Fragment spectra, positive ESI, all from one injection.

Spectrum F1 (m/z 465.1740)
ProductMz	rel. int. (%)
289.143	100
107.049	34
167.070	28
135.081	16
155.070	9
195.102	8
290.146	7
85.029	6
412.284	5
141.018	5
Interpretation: Ion C23H29O10+, likely [M+H]+ of C23H28O10; structure open. Estimated probability 0.95. It comes off at 185 s.
Assigned peaks: m/z 289.143 C17H21O4+ loss of C6H8O6 | m/z 195.102 C11H15O3+ | m/z 167.070 C9H11O3+ | m/z 155.070 C8H11O3+ | m/z 141.018 C6H5O4+ | m/z 135.081 C9H11O+ | m/z 107.049 C7H7O+ | m/z 85.029 C4H5O2+

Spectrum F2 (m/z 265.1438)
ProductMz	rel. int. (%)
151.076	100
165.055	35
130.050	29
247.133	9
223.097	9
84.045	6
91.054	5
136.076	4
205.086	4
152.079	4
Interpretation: Formula C15H20O4, ion [M+H]+. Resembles Gamma-CEHC (Cc1c(O)cc2c(c1C)OC(C)(CCC(=O)O)CC2) but not peak for peak; possibly an isomer. It comes off at 186 s.
Assigned peaks: m/z 247.133 C15H19O3+ loss of H2O | m/z 151.076 C9H11O2+ loss of C6H10O2

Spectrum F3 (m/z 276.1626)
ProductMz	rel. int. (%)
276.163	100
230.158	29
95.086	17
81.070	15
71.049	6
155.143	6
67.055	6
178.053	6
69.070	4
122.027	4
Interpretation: Ion C13H26NO3S+; neutral C13H25NO3S, RDBE 2; structure open. It comes off at 178 s.
Assigned peaks: m/z 276.163 C13H26NO3S+ precursor | m/z 230.158 C12H24NOS+ loss of CH2O2 | m/z 178.053 C6H12NO3S+ loss of C7H14 | m/z 155.143 C10H19O+ loss of C3H7NO2S | m/z 122.027 C3H8NO2S+ loss of C10H18O | m/z 95.086 C7H11+ loss of C6H15NO3S | m/z 81.070 C6H9+ loss of C7H17NO3S | m/z 71.049 C4H7O+ | m/z 69.070 C5H9+ | m/z 67.055 C5H7+

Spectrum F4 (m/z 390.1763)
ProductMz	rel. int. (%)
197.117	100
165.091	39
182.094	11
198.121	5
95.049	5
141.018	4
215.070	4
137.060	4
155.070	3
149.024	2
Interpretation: Ion C17H28NO9+, likely [M+NH4]+ of C17H24O9; structure open. Estimated probability 1.00. It comes off at 190 s.
Assigned peaks: m/z 197.117 C11H17O3+ loss of C6H11NO6 | m/z 182.094 C10H14O3+• | m/z 165.091 C10H13O2+ | m/z 141.018 C6H5O4+ | m/z 95.049 C6H7O+

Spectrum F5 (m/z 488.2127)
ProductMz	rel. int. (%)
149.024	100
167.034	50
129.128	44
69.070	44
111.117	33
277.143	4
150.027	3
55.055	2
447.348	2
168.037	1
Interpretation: Ion C22H34NO11+, likely [M+NH4]+ of C22H30O11; structure open. Estimated probability 0.98. It comes off at 195 s.
Assigned peaks: m/z 167.034 C8H7O4+ | m/z 149.024 C8H5O3+ | m/z 129.128 C8H17O+ | m/z 111.117 C8H15+ | m/z 69.070 C5H9+

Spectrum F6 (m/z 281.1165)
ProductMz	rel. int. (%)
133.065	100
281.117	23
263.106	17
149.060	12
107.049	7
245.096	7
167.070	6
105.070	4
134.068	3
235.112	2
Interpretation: The ion is C18H17O3+. Estimated probability 0.98. It comes off at 180 s.
Assigned peaks: m/z 281.117 C18H17O3+ precursor | m/z 263.106 C18H15O2+ loss of H2O | m/z 245.096 C18H13O+ loss of 2 H2O | m/z 167.070 C9H11O3+ loss of C9H6 | m/z 149.060 C9H9O2+ loss of C9H8O | m/z 133.065 C9H9O+ loss of C9H8O2 | m/z 107.049 C7H7O+ loss of C11H10O2 | m/z 105.070 C8H9+ loss of C10H8O3

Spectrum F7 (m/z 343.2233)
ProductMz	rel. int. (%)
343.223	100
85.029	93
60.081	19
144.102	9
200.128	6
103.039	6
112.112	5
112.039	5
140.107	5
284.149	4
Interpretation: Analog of CAR 8:1; mass difference +57.0215, +C2H3NO. Formula C17H30N2O5, [M+H]+. Treat the relationship as a lead only. It comes off at 169 s.
Assigned peaks: m/z 343.223 C17H31N2O5+ precursor | m/z 284.149 C14H22NO5+ loss of C3H9N | m/z 200.128 C10H18NO3+ loss of C7H13NO2 | m/z 144.102 C7H14NO2+ loss of C10H17NO3 | m/z 112.039 C5H6NO2+ | m/z 85.029 C4H5O2+ | m/z 60.081 C3H10N+

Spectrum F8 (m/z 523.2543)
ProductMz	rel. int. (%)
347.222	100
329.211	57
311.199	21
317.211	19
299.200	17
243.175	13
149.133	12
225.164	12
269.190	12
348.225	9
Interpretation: Ion C27H39O10+, likely [M+H]+ of C27H38O10; structure open. Estimated probability 0.91. It comes off at 189 s.
Assigned peaks: m/z 347.222 C21H31O4+ loss of C6H8O6 | m/z 329.211 C21H29O3+ loss of C6H10O7 | m/z 317.211 C20H29O3+ | m/z 311.199 C21H27O2+ | m/z 299.200 C20H27O2+ | m/z 269.190 C19H25O+ | m/z 243.175 C17H23O+ | m/z 225.164 C17H21+ | m/z 149.133 C11H17+

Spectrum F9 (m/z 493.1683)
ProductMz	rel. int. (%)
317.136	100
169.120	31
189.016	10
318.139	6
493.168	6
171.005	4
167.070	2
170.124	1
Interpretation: Ion C22H30NaO11+, likely [M+Na]+ of C22H30O11; structure open. Estimated probability 0.98. It comes off at 196 s.
Possible structures for C22H30O11 [M+Na]+ (probability): CCC(CCC(C)O)COC(=O)c1ccccc1C(=O)OC1OC(C(=O)O)C(O)C(O)C1O (in silico), p=0.17 | none of these, p=0.83
Assigned peaks: m/z 493.168 C22H30NaO11+ precursor | m/z 317.136 C16H22NaO5+ loss of C6H8O6 | m/z 189.016 C8H6NaO4+ | m/z 169.120 C8H18NaO2+

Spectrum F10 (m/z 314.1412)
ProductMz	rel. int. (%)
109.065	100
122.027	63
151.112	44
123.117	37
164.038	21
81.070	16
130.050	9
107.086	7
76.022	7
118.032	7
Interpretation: Ion C15H24NO4S+, likely [M+H]+ of C15H23NO4S; structure open. Estimated probability 0.91. It comes off at 188 s.
Assigned peaks: m/z 164.038 C5H10NO3S+ loss of C10H14O | m/z 151.112 C10H15O+ loss of C5H9NO3S | m/z 130.050 C5H8NO3+ loss of C10H16OS | m/z 123.117 C9H15+ loss of C6H9NO4S | m/z 122.027 C3H8NO2S+ loss of C12H16O2 | m/z 118.032 C4H8NOS+ loss of C11H16O3 | m/z 109.065 C7H9O+ | m/z 107.086 C8H11+ | m/z 81.070 C6H9+ | m/z 76.022 C2H6NS+

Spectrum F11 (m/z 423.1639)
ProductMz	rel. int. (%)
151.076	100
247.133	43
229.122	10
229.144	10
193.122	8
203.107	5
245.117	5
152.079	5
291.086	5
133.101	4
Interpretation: The ion is C21H27O9+. Estimated probability 0.98. It comes off at 184 s.
Assigned peaks: m/z 291.086 C15H15O6+ loss of C6H12O3 | m/z 247.133 C15H19O3+ loss of C6H8O6 | m/z 245.117 C15H17O3+ loss of C6H10O6 | m/z 229.144 C12H21O4+ loss of C9H6O5 | m/z 229.122 C15H17O2+ loss of C6H10O7 | m/z 203.107 C13H15O2+ | m/z 193.122 C12H17O2+ | m/z 151.076 C9H11O2+ | m/z 133.101 C10H13+

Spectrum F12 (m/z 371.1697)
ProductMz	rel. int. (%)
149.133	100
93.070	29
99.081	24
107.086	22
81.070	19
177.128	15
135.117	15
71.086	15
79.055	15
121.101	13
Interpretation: The ion is C18H27O8+. This ion alone may not settle the call. Estimated probability 0.96. It comes off at 168 s.
Assigned peaks: m/z 177.128 C12H17O+ loss of C6H10O7 | m/z 149.133 C11H17+ | m/z 135.117 C10H15+ | m/z 121.101 C9H13+ | m/z 107.086 C8H11+ | m/z 99.081 C6H11O+ | m/z 93.070 C7H9+ | m/z 81.070 C6H9+ | m/z 79.055 C6H7+ | m/z 71.086 C5H11+

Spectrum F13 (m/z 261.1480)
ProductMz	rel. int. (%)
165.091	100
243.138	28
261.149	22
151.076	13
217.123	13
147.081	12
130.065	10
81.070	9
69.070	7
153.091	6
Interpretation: The ion is C16H21O3+. Estimated probability 1.00. It comes off at 185 s.
Assigned peaks: m/z 261.149 C16H21O3+ precursor | m/z 243.138 C16H19O2+ loss of H2O | m/z 217.123 C14H17O2+ loss of C2H4O | m/z 165.091 C10H13O2+ loss of C6H8O | m/z 153.091 C9H13O2+ loss of C7H8O | m/z 151.076 C9H11O2+ loss of C7H10O | m/z 147.081 C10H11O+ loss of C6H10O2 | m/z 81.070 C6H9+ loss of C10H12O3 | m/z 69.070 C5H9+ loss of C11H12O3

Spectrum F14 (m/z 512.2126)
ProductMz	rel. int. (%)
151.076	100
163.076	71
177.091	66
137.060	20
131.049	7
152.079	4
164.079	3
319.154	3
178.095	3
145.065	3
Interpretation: Ion C24H34NO11+, likely [M+NH4]+ of C24H30O11; structure open. Estimated probability 0.98. It comes off at 177 s.
Assigned peaks: m/z 177.091 C11H13O2+ | m/z 163.076 C10H11O2+ | m/z 151.076 C9H11O2+ | m/z 137.060 C8H9O2+ | m/z 131.049 C9H7O+

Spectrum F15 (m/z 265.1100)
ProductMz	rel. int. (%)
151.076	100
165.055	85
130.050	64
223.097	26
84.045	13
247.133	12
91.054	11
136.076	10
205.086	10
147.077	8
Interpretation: The ion is C11H21O5S+. This ion alone may not settle the call. Estimated probability 0.93. It comes off at 189 s.
Assigned peaks: m/z 165.055 C9H9O3+ loss of C2H12O2S | m/z 151.076 C9H11O2+ loss of C2H10O3S | m/z 91.054 C7H7+ loss of C4H14O5S

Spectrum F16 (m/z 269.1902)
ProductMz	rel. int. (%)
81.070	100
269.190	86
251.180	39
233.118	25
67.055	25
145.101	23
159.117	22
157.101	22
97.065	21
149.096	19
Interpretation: The ion is C19H25O+. Possibly formed in the source. Estimated probability 0.93. It comes off at 187 s.
Assigned peaks: m/z 269.190 C19H25O+ precursor | m/z 251.180 C19H23+ loss of H2O | m/z 159.117 C12H15+ loss of C7H10O | m/z 157.101 C12H13+ loss of C7H12O | m/z 149.096 C10H13O+ loss of C9H12 | m/z 145.101 C11H13+ loss of C8H12O | m/z 97.065 C6H9O+ loss of C13H16 | m/z 81.070 C6H9+ loss of C13H16O | m/z 67.055 C5H7+

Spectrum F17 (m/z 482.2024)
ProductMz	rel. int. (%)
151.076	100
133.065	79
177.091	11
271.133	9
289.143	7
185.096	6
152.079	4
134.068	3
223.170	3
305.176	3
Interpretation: Ion C23H32NO10+, likely [M+NH4]+ of C23H28O10; structure open. Estimated probability 0.95. It comes off at 175 s.
Assigned peaks: m/z 289.143 C17H21O4+ loss of C6H11NO6 | m/z 271.133 C17H19O3+ | m/z 185.096 C13H13O+ | m/z 177.091 C11H13O2+ | m/z 151.076 C9H11O2+ | m/z 133.065 C9H9O+

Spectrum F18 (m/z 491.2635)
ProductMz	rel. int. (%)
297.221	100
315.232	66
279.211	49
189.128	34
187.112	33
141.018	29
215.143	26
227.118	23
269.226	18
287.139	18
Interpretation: The ion is C27H39O8+. Estimated probability 0.99. It comes off at 173 s.
Assigned peaks: m/z 315.232 C21H31O2+ loss of C6H8O6 | m/z 297.221 C21H29O+ loss of C6H10O7 | m/z 279.211 C21H27+ | m/z 269.226 C20H29+ | m/z 215.143 C15H19O+ | m/z 189.128 C13H17O+ | m/z 187.112 C13H15O+ | m/z 141.018 C6H5O4+

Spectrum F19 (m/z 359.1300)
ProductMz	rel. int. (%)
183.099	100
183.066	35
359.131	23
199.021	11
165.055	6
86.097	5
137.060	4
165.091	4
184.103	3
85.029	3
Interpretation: Ion C14H24NaO9+, likely [M+Na]+ of C14H24O9; structure open. Estimated probability 0.95. It comes off at 151 s.
Assigned peaks: m/z 359.131 C14H24NaO9+ precursor | m/z 199.021 C6H8NaO6+ loss of C8H16O3 | m/z 183.099 C8H16NaO3+ loss of C6H8O6 | m/z 183.066 C9H11O4+ loss of C5H13NaO5 | m/z 165.055 C9H9O3+ loss of C5H15NaO6 | m/z 137.060 C8H9O2+

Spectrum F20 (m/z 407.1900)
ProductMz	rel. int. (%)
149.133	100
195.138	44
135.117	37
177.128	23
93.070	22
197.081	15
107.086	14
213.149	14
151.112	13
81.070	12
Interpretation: Ion C18H31O10+, likely [M+H]+ of C18H30O10; structure open. Estimated probability 0.96. It comes off at 168 s.
Assigned peaks: m/z 213.149 C12H21O3+ loss of C6H10O7 | m/z 197.081 C10H13O4+ | m/z 195.138 C12H19O2+ | m/z 177.128 C12H17O+ | m/z 151.112 C10H15O+ | m/z 149.133 C11H17+ | m/z 135.117 C10H15+ | m/z 107.086 C8H11+ | m/z 93.070 C7H9+ | m/z 81.070 C6H9+

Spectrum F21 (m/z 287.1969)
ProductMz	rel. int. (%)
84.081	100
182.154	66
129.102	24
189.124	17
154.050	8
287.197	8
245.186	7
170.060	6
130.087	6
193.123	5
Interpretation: Ion C14H27N2O4+, likely [M+H]+ of C14H26N2O4; structure open. Likely class: Carboxylic acids and derivatives. Estimated probability 0.97. It comes off at 160 s.
Possible structures for C14H26N2O4 [M+H]+ (probability): CCCCCC(=O)NCCCCC(NC(C)=O)C(=O)O (in silico), p=0.22 | none of these, p=0.78
Assigned peaks: m/z 287.197 C14H27N2O4+ precursor | m/z 245.186 C12H25N2O3+ loss of C2H2O | m/z 193.123 C12H17O2+ loss of C2H10N2O2 | m/z 189.124 C8H17N2O3+ loss of C6H10O | m/z 182.154 C11H20NO+ loss of C3H7NO3 | m/z 154.050 C7H8NO3+ loss of C7H19NO | m/z 130.087 C6H12NO2+ loss of C8H15NO2 | m/z 129.102 C6H13N2O+ loss of C8H14O3 | m/z 84.081 C5H10N+

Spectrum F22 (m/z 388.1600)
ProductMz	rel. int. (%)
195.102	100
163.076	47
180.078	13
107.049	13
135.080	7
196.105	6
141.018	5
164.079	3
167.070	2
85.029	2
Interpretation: Ion C17H26NO9+, likely [M+NH4]+ of C17H22O9; structure open. Estimated probability 0.98. It comes off at 180 s.
Possible structures for C17H22O9 [M+NH4]+ (probability): C=CCc1cc(OC)c(OC2OC(C(=O)O)C(O)C(O)C2O)c(OC)c1 (in silico), p=0.16 | C=CCc1cc(OC)c(OC)c(OC2OC(C(=O)O)C(O)C(O)C2O)c1 (in silico), p=0.04 | none of these, p=0.80
Assigned peaks: m/z 195.102 C11H15O3+ loss of C6H11NO6 | m/z 180.078 C10H12O3+• | m/z 163.076 C10H11O2+ | m/z 141.018 C6H5O4+ | m/z 135.080 C9H11O+ | m/z 107.049 C7H7O+

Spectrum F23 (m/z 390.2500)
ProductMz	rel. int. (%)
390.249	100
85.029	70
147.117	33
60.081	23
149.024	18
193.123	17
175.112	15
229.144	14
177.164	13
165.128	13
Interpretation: Ion C19H36NO7+, likely [M+H]+ of C19H35NO7; structure open. Estimated probability 0.97. It comes off at 157 s.
Assigned peaks: m/z 390.249 C19H36NO7+ precursor | m/z 229.144 C12H21O4+ loss of C7H15NO3 | m/z 193.123 C12H17O2+ loss of C7H19NO5 | m/z 177.164 C13H21+ | m/z 175.112 C12H15O+ | m/z 165.128 C11H17O+ | m/z 149.024 C8H5O3+ | m/z 147.117 C11H15+ | m/z 85.029 C4H5O2+ | m/z 60.081 C3H10N+

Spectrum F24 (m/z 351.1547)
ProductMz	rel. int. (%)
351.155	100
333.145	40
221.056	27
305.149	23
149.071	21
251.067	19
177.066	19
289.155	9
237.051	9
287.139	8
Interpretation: The ion is C17H23N2O6+. Estimated probability 0.98. It comes off at 153 s.
Assigned peaks: m/z 351.155 C17H23N2O6+ precursor | m/z 333.145 C17H21N2O5+ loss of H2O | m/z 305.149 C16H21N2O4+ loss of CH2O2 | m/z 289.155 C16H21N2O3+ loss of CH2O3 | m/z 287.139 C16H19N2O3+ loss of CH2O2 + H2O | m/z 251.067 C11H11N2O5+ loss of C6H12O | m/z 237.051 C10H9N2O5+ loss of C7H14O | m/z 221.056 C10H9N2O4+ loss of C7H14O2 | m/z 177.066 C9H9N2O2+ loss of C8H14O4 | m/z 149.071 C8H9N2O+

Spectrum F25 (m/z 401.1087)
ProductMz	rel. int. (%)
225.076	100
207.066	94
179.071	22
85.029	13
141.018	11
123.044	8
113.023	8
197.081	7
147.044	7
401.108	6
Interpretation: Ion C17H21O11+, likely [M+H]+ of C17H20O11; structure open. Estimated probability 0.94. It comes off at 142 s.
Assigned peaks: m/z 401.108 C17H21O11+ precursor | m/z 225.076 C11H13O5+ loss of C6H8O6 | m/z 207.066 C11H11O4+ loss of C6H10O7 | m/z 197.081 C10H13O4+ | m/z 179.071 C10H11O3+ | m/z 147.044 C9H7O2+ | m/z 141.018 C6H5O4+ | m/z 123.044 C7H7O2+ | m/z 113.023 C5H5O3+ | m/z 85.029 C4H5O2+

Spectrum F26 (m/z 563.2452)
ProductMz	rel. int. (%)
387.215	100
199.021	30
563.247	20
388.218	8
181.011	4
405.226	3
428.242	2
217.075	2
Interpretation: Ion C27H40NaO11+, likely [M+Na]+ of C27H40O11; structure open. Estimated probability 0.98. It comes off at 195 s.
Possible structures for C27H40O11 [M+Na]+ (probability): Tetrahydroaldosterone-3-glucuronide, CC12CCC(OC3OC(C(=O)O)C(O)C(O)C3O)CC1CCC1C2C2CC3(C(O)O2)C(C(=O)CO)CCC13, p=0.17 | CC12CCC(O)CC1CCC1C2C(=O)CC2(C)C1CCC2(O)C(=O)COC1OC(C(=O)O)C(O)C(O)C1O, p=0.12 | none of these, p=0.71
Assigned peaks: m/z 563.247 C27H40NaO11+ precursor | m/z 387.215 C21H32NaO5+ loss of C6H8O6 | m/z 199.021 C6H8NaO6+ | m/z 181.011 C6H6NaO5+

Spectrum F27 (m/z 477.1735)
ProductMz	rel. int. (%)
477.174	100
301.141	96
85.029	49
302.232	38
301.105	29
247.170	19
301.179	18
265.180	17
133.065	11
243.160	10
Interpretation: Ion C22H30NaO10+, likely [M+Na]+ of C22H30O10; structure open. Estimated probability 0.91. It comes off at 187 s.
Assigned peaks: m/z 477.174 C22H30NaO10+ precursor | m/z 301.141 C16H22NaO4+ loss of C6H8O6 | m/z 301.105 C15H18NaO5+ loss of C7H12O5 | m/z 265.180 C16H25O3+ | m/z 247.170 C16H23O2+ | m/z 243.160 C13H23O4+ | m/z 133.065 C9H9O+ | m/z 85.029 C4H5O2+

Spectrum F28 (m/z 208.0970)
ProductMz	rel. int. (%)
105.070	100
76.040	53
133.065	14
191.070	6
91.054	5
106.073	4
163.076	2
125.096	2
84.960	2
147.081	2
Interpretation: Level 2: Phenylpropionylglycine | C11H13NO3 | [M+H]+ | O=C(O)CNC(=O)CCc1ccccc1 Stereochemistry is not determined. It comes off at 146 s.
Assigned peaks: m/z 133.065 C9H9O+ from *C(=O)CCc1ccccc1 | m/z 105.070 C8H9+ from *CCc1ccccc1 | m/z 91.054 C7H7+ benzyl/tropylium | m/z 76.040 C2H6NO2+ loss of C9H8O

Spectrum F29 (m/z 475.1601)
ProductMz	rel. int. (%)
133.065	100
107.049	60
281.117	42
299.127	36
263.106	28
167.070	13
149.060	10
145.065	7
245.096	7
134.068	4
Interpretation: Ion C24H27O10+, likely [M+H]+ of C24H26O10; structure open. Estimated probability 0.98. It comes off at 180 s.
Possible structures for C24H26O10 [M+H]+ (probability): Enterolactone 3''-glucuronide, O=C1OCC(Cc2cccc(OC3OC(C(=O)O)C(O)C(O)C3O)c2)C1Cc1cccc(O)c1, p=0.36 | Enterolactone 3'-glucuronide, O=C1OCC(Cc2cccc(O)c2)C1Cc1cccc(OC2OC(C(=O)O)C(O)C(O)C2O)c1, p=0.32 | none of these, p=0.32
Assigned peaks: m/z 299.127 C18H19O4+ loss of C6H8O6 | m/z 281.117 C18H17O3+ loss of C6H10O7 | m/z 263.106 C18H15O2+ | m/z 245.096 C18H13O+ | m/z 167.070 C9H11O3+ | m/z 149.060 C9H9O2+ | m/z 145.065 C10H9O+ | m/z 133.065 C9H9O+ | m/z 107.049 C7H7O+

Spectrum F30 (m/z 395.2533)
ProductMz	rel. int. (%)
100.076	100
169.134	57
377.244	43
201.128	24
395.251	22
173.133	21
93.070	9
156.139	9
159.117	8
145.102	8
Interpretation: Tentative composition C21H35N2O5+. Estimated probability 0.73. It comes off at 171 s.
Assigned peaks: m/z 395.251 C21H35N2O5+ precursor | m/z 377.244 C21H33N2O4+ loss of H2O | m/z 201.128 C14H17O+ loss of C7H18N2O4 | m/z 173.133 C13H17+ | m/z 169.134 C9H17N2O+ | m/z 159.117 C12H15+ | m/z 156.139 C9H18NO+ | m/z 145.102 C11H13+ | m/z 100.076 C5H10NO+ | m/z 93.070 C7H9+

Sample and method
Species: Homo sapiens
Instrument: Q Exactive
Study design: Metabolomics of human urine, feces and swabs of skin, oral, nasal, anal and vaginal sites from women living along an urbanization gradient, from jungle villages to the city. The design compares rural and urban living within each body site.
Extract: methanol
Method: C18 positive ESI, Q Exactive
Material: urine
Clinical group: healthy
Data set: Amerindians UrbanizationGradient
MassIVE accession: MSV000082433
